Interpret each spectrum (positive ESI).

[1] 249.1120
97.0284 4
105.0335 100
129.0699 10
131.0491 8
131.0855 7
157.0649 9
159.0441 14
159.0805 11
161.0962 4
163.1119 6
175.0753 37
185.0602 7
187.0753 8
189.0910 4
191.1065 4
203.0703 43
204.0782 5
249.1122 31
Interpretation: Composition C14H17O4+; not identified further. Retention 3.0 min.
Fragment ions: m/z 249.1122 C14H17O4+ (precursor); m/z 203.0703 C12H11O3+ (C2H6O lost); m/z 191.1065 C12H15O2+ (C2H2O2 lost); m/z 189.0910 C12H13O2+ (C2H4O2 lost); m/z 187.0753 C12H11O2+ (C2H6O2 lost); m/z 185.0602 C12H9O2+ (C2H8O2 lost); m/z 175.0753 C11H11O2+ (C3H6O2 lost); m/z 163.1119 C11H15O+ (C3H2O3 lost); m/z 161.0962 C11H13O+ (C3H4O3 lost); m/z 159.0805 C11H11O+ (C3H6O3 lost); m/z 159.0441 C10H7O2+ (C4H10O2 lost); m/z 157.0649 C11H9O+ (C3H8O3 lost); m/z 131.0855 C10H11+; m/z 131.0491 C9H7O+; m/z 129.0699 C10H9+; m/z 105.0335 C7H5O+; m/z 97.0284 C5H5O2+

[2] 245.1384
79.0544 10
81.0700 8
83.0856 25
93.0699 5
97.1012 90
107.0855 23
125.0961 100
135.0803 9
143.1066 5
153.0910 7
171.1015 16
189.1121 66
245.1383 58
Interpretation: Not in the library, but it fragments like Diethyl 2-methyl-3-oxosuccinate (CCOC(=O)C(=O)C(C)C(=O)OCC) offset by +42.0470 = +C3H6. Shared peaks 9, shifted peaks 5. Formula C12H20O5, [M+H]+. Treat the relationship as a lead only. Retention 3.0 min.
Fragment ions: m/z 245.1383 C12H21O5+ (precursor); m/z 189.1121 C9H17O4+ (C3H4O lost); m/z 171.1015 C9H15O3+ (C3H6O2 lost); m/z 153.0910 C9H13O2+ (C3H8O3 lost); m/z 135.0803 C9H11O+; m/z 107.0855 C8H11+; m/z 97.1012 C7H13+; m/z 93.0699 C7H9+; m/z 83.0856 C6H11+; m/z 81.0700 C6H9+; m/z 79.0544 C6H7+

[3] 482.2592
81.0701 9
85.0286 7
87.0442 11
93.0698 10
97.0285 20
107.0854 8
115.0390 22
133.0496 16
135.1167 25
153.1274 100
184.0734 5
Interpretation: Ion C21H40NO11+, likely [M+NH4]+ of C21H36O11; structure open. Retention 3.0 min.
Ranked candidates for C21H36O11 [M+NH4]+: C=CC1(C)CCC(C(C)(C)OC2OC(COC3OCC(O)(CO)C3O)C(O)C(O)C2O)O1: 0.13; CC1(C)C2CCC(O)(COC3OC(COC4OCC(O)(CO)C4O)C(O)C(O)C3O)C1C2: 0.04; CC1(C)OC2(C)CCC1CC2OC1OC(COC2OCC(O)(CO)C2O)C(O)C(O)C1O: 0.04; Linalool oxide D 3-[apiosyl-(1->6)-glucoside], C=CC1(C)CCC(OC2OC(COC3OCC(O)(CO)C3O)C(O)C(O)C2O)C(C)(C)O1: 0.04; none of these: 0.75
Fragment ions: m/z 153.1274 C10H17O+; m/z 135.1167 C10H15+; m/z 133.0496 C5H9O4+; m/z 115.0390 C5H7O3+; m/z 107.0854 C8H11+; m/z 97.0285 C5H5O2+; m/z 93.0698 C7H9+; m/z 87.0442 C4H7O2+; m/z 85.0286 C4H5O2+; m/z 81.0701 C6H9+

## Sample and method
Organism listed for the study: Homo sapiens
Acquired on: Q Exactive
This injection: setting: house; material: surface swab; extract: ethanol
Project: Homechem LCMS data
